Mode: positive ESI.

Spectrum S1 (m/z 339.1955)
* 95.0855   101 C7H11+
* 109.1012   194 C8H13+
* 121.0648   999 C8H9O+
* 131.0855   138 C10H11+
* 133.1012   125
* 135.0804   378 C9H11O+
* 147.0804   518 C10H11O+ (C12H16O2 lost)
* 159.0805   101 C11H11O+ (C11H16O2 lost)
* 161.0961   117 C11H13O+ (C11H14O2 lost)
* 171.0805   104 C12H11O+ (C10H16O2 lost)
* 173.0961   192 C12H13O+ (C10H14O2 lost)
* 177.1274   173 C12H17O+ (C10H10O2 lost)
* 203.1431   133
* 225.1275   138 C16H17O+ (C6H10O2 lost)
* 253.1584   93
* 265.1584   249 C19H21O+ (C3H6O2 lost)
* 293.1893   171 C21H25O+ (CH2O2 lost)
* 339.1959   144 C22H27O3+ precursor
Annotation?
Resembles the [M+H]+ spectrum of 17alpha-Ethinylestradiol-3-methylether (C#CC1(O)CCC2C3CCc4cc(OC)ccc4C3CCC21C, m/z 311.2006); the precursor differs by +CO. 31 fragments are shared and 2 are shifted. That gives C22H26O3 ([M+H]+). The scaffold is a hypothesis. tR 4.4 min.

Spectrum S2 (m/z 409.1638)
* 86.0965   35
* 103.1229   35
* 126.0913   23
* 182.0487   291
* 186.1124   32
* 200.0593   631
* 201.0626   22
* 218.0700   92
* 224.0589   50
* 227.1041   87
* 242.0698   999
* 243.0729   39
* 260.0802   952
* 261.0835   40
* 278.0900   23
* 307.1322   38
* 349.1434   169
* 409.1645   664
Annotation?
Unknown. tR 2.6 min.

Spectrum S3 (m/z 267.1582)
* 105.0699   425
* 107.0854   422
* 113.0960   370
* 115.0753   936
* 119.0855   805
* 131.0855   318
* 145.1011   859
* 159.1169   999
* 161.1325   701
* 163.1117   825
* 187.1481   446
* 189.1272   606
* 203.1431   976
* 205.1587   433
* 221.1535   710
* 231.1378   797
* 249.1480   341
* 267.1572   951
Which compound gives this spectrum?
No confident match or formula. tR 2.9 min.

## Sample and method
Sample origin: Homo sapiens
MS platform: Q Exactive
Study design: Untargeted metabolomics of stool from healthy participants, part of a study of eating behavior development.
Extract: ethanol-water (9:1)
Clinical group: healthy
Method: C18 RP-UHPLC, Q Exactive, positive mode
Material: stool
Study: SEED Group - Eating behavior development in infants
